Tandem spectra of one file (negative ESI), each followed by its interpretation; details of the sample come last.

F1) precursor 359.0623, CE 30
strong (>30%): 191.0199 [C6H7O7-] 85.0295 [C4H5O2-]
medium (5-30%): 359.0646 [precursor] 230.1156 209.0309 [C6H9O8-] 147.0300 [C5H7O5-] 146.0459 129.0196 [C5H5O4-] 128.0354 117.0196 [C4H5O4-] 59.0138 [C2H3O2-] 57.0346 [C3H5O-]
weak (<5%): 341.1470 180.0670 167.0348 [C8H7O4-] 150.0421 131.0466 116.0720 115.0036 113.0356 102.0558 96.0091
ID: C14H15O11-; most likely C14H16O11 as [M-H]-. No structure assigned. Likely class: Organooxygen compounds. Confidence 0.95. Retention time: 82 s.
Possible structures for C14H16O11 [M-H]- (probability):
COc1cc(C(=O)OC(C(=O)O)C(O)C(O)C(O)C(=O)O)ccc1O (in silico) (19%)
something else (81%)

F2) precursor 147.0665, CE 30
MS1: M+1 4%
strong (>30%): 147.0663 [precursor] 129.0192 103.0401 [C4H7O3- (C2H4O lost)] 101.0244 [C4H5O3- (C2H6O lost)] 85.0295 [C4H5O2- (C2H6O2 lost)]
medium (5-30%): 141.0990 104.9004 102.9490 87.0085 [C3H3O3- (C3H8O lost)] 74.9419 61.9883 57.0344 [C3H5O- (C3H6O3 lost)]
ID: The ion is C6H11O4-. Confidence 0.94. Retention time: 82 s.

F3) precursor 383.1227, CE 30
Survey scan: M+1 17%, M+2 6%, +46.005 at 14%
strong (>30%): 383.1229 [precursor] 180.0667 [C9H10NO3-]
medium (5-30%): 202.0487 [C9H9NNaO3-] 163.0407 [C9H7O3-] 93.0342 [C6H5O-]
weak (<5%): 372.1222 313.7819 220.0600 [C9H11NNaO4-] 79.8687 72.0090 61.9883
ID: The ion is C18H20N2NaO6-. Another ion of the same compound would help confirm this. Confidence 0.97. Retention time: 82 s.

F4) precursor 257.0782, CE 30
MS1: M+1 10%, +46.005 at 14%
strong (>30%): 128.0353 [C5H6NO3-] 117.0193 [C4H5O4-]
medium (5-30%): 257.0781 [precursor] 240.1355 239.0676 [C10H11N2O5- (H2O lost)] 213.0882 [C9H13N2O4- (CO2 lost)] 196.1460 169.0982 [C8H13N2O2- (C2O4 lost)] 127.0513 [C5H7N2O2-] 82.0299 [C4H4NO-] 73.0295 [C3H5O2-]
weak (<5%): 195.0776 [C9H11N2O3- (CH2O3 lost)] 145.0619 130.0873 129.1030 118.0229 113.0720 110.0247 109.0772 109.0406 99.0088 84.0453 [C4H6NO-]
ID: The ion is C10H13N2O6-. Likely class: Carboxylic acids and derivatives. Confidence 1.00. Retention time: 83 s.

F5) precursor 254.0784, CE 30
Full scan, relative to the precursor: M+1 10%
strong (>30%): 210.0886 [C9H12N3O3- (CO2 lost)] 95.0251 [C4H3N2O-]
medium (5-30%): 166.0990 [C8H12N3O- (C2O4 lost)] 156.0779 [C6H10N3O2- (C4H2O3 lost)] 124.0404 [C6H6NO2-]
weak (<5%): 211.0923 210.0683 124.0071 118.9921 98.0133
ID: C10H12N3O5-; most likely C10H13N3O5 as [M-H]-. No structure assigned. Likely class: Carboxylic acids and derivatives. Confidence 0.84. Retention time: 83 s.

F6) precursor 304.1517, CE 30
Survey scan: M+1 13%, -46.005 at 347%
strong (>30%): 304.1521 [precursor] 260.1254 [C10H18N3O5- (C2H4O lost)] 186.1248 [C8H16N3O2-] 74.0248 [C2H4NO2-]
medium (5-30%): 230.1140 [C9H16N3O4- (C3H6O2 lost)] 212.1407 [C10H18N3O2- (C2H4O4 lost)] 185.0935 [C8H13N2O3-] 155.0827 [C7H11N2O2-] 135.0296 [C4H7O5-] 129.1033 [C6H13N2O-] 128.0356 [C5H6NO3-] 118.0511 [C4H8NO3-] 117.0195 [C4H5O4-] 111.0197 [C4H3N2O2-] 103.0512 [C3H7N2O2-]
weak (<5%): 203.1042 [C8H15N2O4-] 186.0407 159.9640 153.9337 139.0881 [C7H11N2O-] 127.0882 126.0557 [C6H8NO2-]
ID: The ion is C12H22N3O6-. Confidence 1.00. Retention time: 83 s.

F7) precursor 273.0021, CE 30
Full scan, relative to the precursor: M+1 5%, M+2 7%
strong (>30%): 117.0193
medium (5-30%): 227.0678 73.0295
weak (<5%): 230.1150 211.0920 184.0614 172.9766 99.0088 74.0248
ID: Not annotated. Retention time: 84 s.

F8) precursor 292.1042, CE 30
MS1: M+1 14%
strong (>30%): 89.0244 [C3H5O3-]
medium (5-30%): 292.1047 [precursor] 142.0509 [C6H8NO3-] 130.0872 [C6H12NO2-] 83.0139 [C4H3O2-]
weak (<5%): 238.8925 217.1650 202.0719 172.0993 140.0354 117.0190 101.0242 100.0403 90.0274 61.9883 59.0138 58.0298 55.0187
ID: The ion is C11H18NO8-. Likely class: Organooxygen compounds. Confidence 1.00. Retention time: 85 s.

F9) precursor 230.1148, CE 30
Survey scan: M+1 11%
strong (>30%): 230.1148 [precursor] 187.1086 [C8H15N2O3- (HNCO lost)] 116.0716 [C5H10NO2-] 113.0356 [C4H5N2O2-]
medium (5-30%): 213.0879 [C9H13N2O4- (NH3 lost)] 169.0985 [C8H13N2O2- (CH3NO2 lost)] 150.0561 [C8H8NO2- (CH8N2O2 lost)] 143.1195 [C7H15N2O- (C2HNO3 lost)] 127.0875 [C6H11N2O-] 102.0560 [C4H8NO2-] 98.0247 [C4H4NO2-] 74.0247 [C2H4NO2-] 58.0297 [C2H4NO-]
weak (<5%): 196.0609 168.1142 168.0660 [C8H10NO3- (CH6N2O lost)] 151.0883 141.1035 130.0874 128.0354 [C5H6NO3-] 117.0750 82.0297
ID: The ion is C9H16N3O4-. Likely class: Carboxylic acids and derivatives. Possibly formed in the source. Confidence 1.00. Retention time: 85 s.

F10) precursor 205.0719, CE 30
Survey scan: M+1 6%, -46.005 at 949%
strong (>30%): 159.0658 [C7H11O4- (CH2O2 lost)] 125.0247 [C6H5O3- (C2H8O3 lost)] 111.0087 [C5H3O3- (C3H10O3 lost)] 99.0450 [C5H7O2-]
medium (5-30%): 187.0606 [C8H11O5- (H2O lost)] 187.0249 161.0032 145.0143 [C5H5O5- (C3H8O lost)] 143.0715 [C7H11O3- (CH2O3 lost)] 143.0351 [C6H7O4- (C2H6O2 lost)] 101.0244 [C4H5O3-] 100.1217 87.0088 [C3H3O3-]
ID: The ion is C8H13O6-. Confidence 1.00. Retention time: 85 s.

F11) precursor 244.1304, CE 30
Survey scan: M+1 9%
strong (>30%): 244.1303 [precursor] 129.1033 [C6H13N2O-] 116.0716 [C5H10NO2-]
medium (5-30%): 227.1038 [C10H15N2O4- (NH3 lost)] 201.1246 [C9H17N2O3- (HNCO lost)] 183.1138 [C9H15N2O2- (CH3NO2 lost)] 182.1297 [C9H16N3O- (CH2O3 lost)] 130.0873 [C6H12NO2-] 115.0037 [C4H3O4-] 88.0405 [C3H6NO2-] 70.0297 [C3H4NO-]
weak (<5%): 200.1409 [C9H18N3O2- (CO2 lost)] 157.1343 141.1035 [C7H13N2O-] 128.0354 127.0875 [C6H11N2O-] 127.0512 [C5H7N2O2-] 113.0358 98.0245 82.0298 71.0138 [C3H3O2-] 58.0299 [C2H4NO-]
ID: The ion is C10H18N3O4-. Likely class: Carboxylic acids and derivatives. Confidence 1.00. Retention time: 85 s.

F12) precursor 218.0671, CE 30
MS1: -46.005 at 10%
strong (>30%): 200.0574 [C8H10NO5- (H2O lost)] 174.0774 [C7H12NO4- (CO2 lost)] 157.0774 156.0668 [C7H10NO3- (CH2O3 lost)] 156.0302 [C6H6NO4- (C2H6O2 lost)] 146.0821 [C6H12NO3- (C2O3 lost)] 138.0563 [C7H8NO2- (CH4O4 lost)] 118.0511 [C4H8NO3-] 117.0193 [C4H5O4-] 112.0403 [C5H6NO2-] 88.0405 [C3H6NO2-] 74.0247 [C2H4NO2-]
medium (5-30%): 218.0668 [precursor] 180.2143 174.0234 144.0452 140.0358 [C6H6NO3- (C2H6O3 lost)] 132.0456 128.0723 [C6H10NO2- (C2H2O4 lost)] 128.0353 [C5H6NO3- (C3H6O3 lost)] 96.0454 [C5H6NO-] 73.0296 [C3H5O2-]
ID: The ion is C8H12NO6-. Likely class: Carboxylic acids and derivatives. Confidence 1.00. Retention time: 86 s.

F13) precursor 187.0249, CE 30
strong (>30%): 143.1190 125.0244 [C6H5O3- (CH2O3 lost)] 99.0451 [C5H7O2- (C2O4 lost)]
medium (5-30%): 187.0249 [precursor] 143.0346 [C6H7O4- (CO2 lost)] 130.0871 126.0923 116.0715 115.0401 [C5H7O3- (C2O3 lost)] 87.0561
weak (<5%): 170.0462 144.1226 144.0663 128.0350 126.0280 125.0968 102.0560 100.0765 88.0404 74.0246 73.0404 59.0139
ID: C7H7O6-; most likely C7H8O6 as [M-H]-. No structure assigned. Confidence 0.94. Retention time: 86 s.

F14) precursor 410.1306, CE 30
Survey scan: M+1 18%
strong (>30%): 89.0244 [C3H5O3-]
medium (5-30%): 359.2061 333.9380 310.0423 [C9H12NO11-] 292.1050 [C11H18NO8-] 244.7213 202.0724 [C8H12NO5-] 142.0511 [C6H8NO3-] 130.0874 [C6H12NO2-] 117.0195 [C4H5O4-] 109.0143 [C2H5O5-] 97.9092 83.0141 [C4H3O2-] 73.0294 [C3H5O2-]
ID: Best ion formula, uncertain: C15H24NO12-. Confidence 0.76. Retention time: 88 s.

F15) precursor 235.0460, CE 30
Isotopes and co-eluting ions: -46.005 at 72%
strong (>30%): 111.0087 [C5H3O3-]
medium (5-30%): 235.0466 [precursor] 205.0657 157.0623 148.0434 87.0088 [C3H3O3-]
ID: The ion is C8H11O8-. Likely class: Carboxylic acids and derivatives. Confidence 0.92. Retention time: 88 s.

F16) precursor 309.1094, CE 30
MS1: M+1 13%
strong (>30%): 309.1095 [precursor] 180.0666 [C9H10NO3-] 128.0352 [C5H6NO3-]
medium (5-30%): 291.0986 [C14H15N2O5- (H2O lost)] 265.1199 [C13H17N2O4- (CO2 lost)] 185.0564 [C7H9N2O4-] 170.9779 163.0401 [C9H7O3-] 159.0779 [C6H11N2O3-] 113.0717 [C5H9N2O-] 107.0502 [C7H7O-] 102.0561 [C4H8NO2-] 84.0454 [C4H6NO-]
weak (<5%): 266.0500 204.1026 [C12H14NO2-] 196.9566 180.9617 179.0823 [C9H11N2O2-] 146.0452 [C5H8NO4-] 119.0504 [C8H7O-] 114.9515 74.0070
ID: The ion is C14H17N2O6-. Likely class: Carboxylic acids and derivatives. Confidence 1.00. Retention time: 88 s.

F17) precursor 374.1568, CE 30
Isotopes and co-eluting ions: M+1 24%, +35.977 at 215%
strong (>30%): 374.1570 [precursor] 146.0457 [C5H8NO4-] 128.0352 [C5H6NO3-]
medium (5-30%): 356.1461 [C15H22N3O7- (H2O lost)] 257.0154 245.1154 [C10H17N2O5-] 227.1042 [C10H15N2O4-] 226.1202 [C10H16N3O3-] 183.1148 [C9H15N2O2-] 157.0001 127.0515 [C5H7N2O2-] 116.0716 [C5H10NO2-] 102.0562 [C4H8NO2-]
weak (<5%): 264.2256 239.1328
ID: C15H24N3O8-; most likely C15H25N3O8 as [M-H]-. No structure assigned. Likely class: Carboxylic acids and derivatives. Confidence 0.94. Retention time: 88 s.

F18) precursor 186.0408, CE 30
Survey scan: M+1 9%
strong (>30%): 142.0510 [C6H8NO3- (CO2 lost)] 125.0243 [C6H5O3- (CH3NO2 lost)] 100.0404 [C4H6NO2- (C3H2O3 lost)]
medium (5-30%): 143.1189 143.0344 [C6H7O4- (HNCO lost)] 115.0400 [C5H7O3- (C2HNO2 lost)] 99.0450 [C5H7O2- (C2HNO3 lost)] 98.0609 [C5H8NO- (C2O4 lost)] 74.0248 [C2H4NO2-] 58.0298 [C2H4NO-]
weak (<5%): 168.0309 [C7H6NO4- (H2O lost)] 145.8782 126.0930 118.9934 116.0718 111.0085 82.0298 [C4H4NO-]
ID: C7H8NO5-; most likely C7H9NO5 as [M-H]-. No structure assigned. Confidence 0.96. Retention time: 89 s.
Possible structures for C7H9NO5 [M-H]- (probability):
2-acetamidopent-2-enedioic acid, CC(=O)NC(=CCC(=O)O)C(=O)O (18%)
Macpca, O=C(O)CC(=O)NC1(C(=O)O)CC1 (15%)
something else (67%)

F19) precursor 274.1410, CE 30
strong (>30%): 274.1411 [precursor] 244.1297 [C10H18N3O4- (CH2O lost)] 230.1149 [C9H16N3O4- (C2H4O lost)] 117.0193 [C4H5O4-] 88.0405 [C3H6NO2-] 74.0248 [C2H4NO2-]
medium (5-30%): 231.0988 [C9H15N2O5- (C2H5N lost)] 228.0713 212.1416 [C10H18N3O2- (CH2O3 lost)] 212.0934 [C10H14NO4- (CH6N2O lost)] 200.1412 [C9H18N3O2- (C2H2O3 lost)] 187.1086 [C8H15N2O3- (C3H5NO2 lost)] 186.1255 [C8H16N3O2- (C3H4O3 lost)] 169.0980 [C8H13N2O2-] 155.0830 [C7H11N2O2-] 143.1187 [C7H15N2O-] 129.1033 [C6H13N2O-] 128.0356 [C5H6NO3-] 118.0225 87.0565 [C3H7N2O-] 73.0406 [C2H5N2O-] 73.0294 [C3H5O2-]
ID: C11H20N3O5-; most likely C11H21N3O5 as [M-H]-. No structure assigned. Likely class: Carboxylic acids and derivatives. Confidence 0.94. Retention time: 89 s.
Possible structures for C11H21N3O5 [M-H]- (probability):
Gly-Val-Thr, CC(C)C(NC(=O)CN)C(=O)NC(C(=O)O)C(C)O (50%)
something else (50%)

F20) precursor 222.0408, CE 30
strong (>30%): 162.0199 160.0406 [C9H6NO2- (CH2O3 lost)] 150.0562 [C8H8NO2- (C2O3 lost)]
medium (5-30%): 222.0419 [precursor] 135.0126 134.0247 [C7H4NO2- (C3H4O3 lost)] 120.9967 119.0504 [C8H7O-] 91.0225
weak (<5%): 179.9108 98.0246 [C4H4NO2-]
ID: The ion is C10H8NO5-. Confidence 1.00. Retention time: 90 s.

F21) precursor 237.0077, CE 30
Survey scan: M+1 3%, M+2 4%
strong (>30%): 120.9965 [C3H5O3S-] 115.0037 [C4H3O4-]
medium (5-30%): 237.0078 [precursor] 148.9909 [C4H5O4S- (C3H4O3 lost)] 117.0191 [C4H5O4-] 105.0016 [C3H5O2S-] 94.0299 71.0139 [C3H3O2-]
weak (<5%): 226.0265 185.9648 135.0120 116.0072 96.9603 54.9688
ID: The ion is C7H9O7S-. Confidence 1.00. Retention time: 90 s.

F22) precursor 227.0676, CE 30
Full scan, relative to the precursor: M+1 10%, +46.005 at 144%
strong (>30%): 227.0689 [precursor] 184.0613 [C8H10NO4- (HNCO lost)] 94.0299 [C5H4NO-]
medium (5-30%): 183.1146 136.0407 [C7H6NO2- (C2H5NO3 lost)] 69.9936 [C2NO2-] 66.0352 [C4H4N-]
ID: The ion is C9H11N2O5-. Likely class: Pyrimidine nucleosides. Confidence 1.00. Retention time: 91 s.

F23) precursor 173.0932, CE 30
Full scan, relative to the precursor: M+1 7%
strong (>30%): 173.0934 [precursor] 129.1034 [C6H13N2O- (CO2 lost)] 116.0718 [C5H10NO2- (C2H3NO lost)]
medium (5-30%): 128.9646 111.0088 73.0408 [C2H5N2O-]
weak (<5%): 123.0961 111.0448 [C6H7O2- (CH6N2O lost)] 103.9198 100.0766 [C5H10NO- (C2H3NO2 lost)] 95.0680 88.0405 87.0564 85.0296 73.0296 55.9815
ID: The ion is C7H13N2O3-. Likely class: Carboxylic acids and derivatives. Confidence 1.00. Retention time: 91 s.

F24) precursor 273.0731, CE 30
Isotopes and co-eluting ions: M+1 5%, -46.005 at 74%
strong (>30%): 117.0193 [C4H5O4-]
medium (5-30%): 227.0675 [C9H11N2O5- (CH2O2 lost)] 172.9769 73.0295 [C3H5O2-]
weak (<5%): 251.7742 244.1305 231.0993 212.1421 212.0930 202.8809 185.0947 184.0617 [C8H10NO4- (C2H3NO3 lost)] 137.0335 128.0351 118.0228 88.0404 [C3H6NO2-] 71.0466
ID: The ion is C10H13N2O7-. Confidence 0.98. Retention time: 91 s.

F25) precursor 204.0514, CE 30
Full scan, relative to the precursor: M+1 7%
strong (>30%): 168.0303 [C7H6NO4- (2 H2O lost)] 125.0244 [C6H5O3- (CH5NO3 lost)] 88.0404 [C3H6NO2-] 87.0087 [C3H3O3-]
medium (5-30%): 187.0258 [C7H7O6- (NH3 lost)] 186.0412 [C7H8NO5- (H2O lost)] 157.0626 145.0513 [C6H9O4- (CHNO2 lost)] 144.0304 [C5H6NO4- (C2H4O2 lost)] 143.0718 142.0511 [C6H8NO3- (CH2O3 lost)] 124.0405 [C6H6NO2- (CH4O4 lost)] 109.0168 101.0245 [C4H5O3-] 100.0405 [C4H6NO2-] 99.0452 [C5H7O2-] 98.0612 [C5H8NO-] 96.0092 [C4H2NO2-] 71.0503 [C4H7O-] 71.0138 [C3H3O2-] 59.0139 [C2H3O2-]
weak (<5%): 111.0090 [C5H3O3- (C2H7NO3 lost)]
ID: C7H10NO6-; most likely C7H11NO6 as [M-H]-. No structure assigned. Likely class: Carboxylic acids and derivatives. Confidence 0.99. Retention time: 92 s.
Possible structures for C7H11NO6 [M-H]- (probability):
4-[[(1S)-1-carboxyethyl]amino]-3-hydroxy-4-oxobutanoic acid, CC(NC(=O)C(O)CC(=O)O)C(=O)O (44%)
2-(1-amino-1-oxopropan-2-yl)-2-hydroxybutanedioic acid, CC(C(N)=O)C(O)(CC(=O)O)C(=O)O (24%)
something else (32%)

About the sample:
Mass spectrometer: Thermo Scientific Q Exactive Plus
Repository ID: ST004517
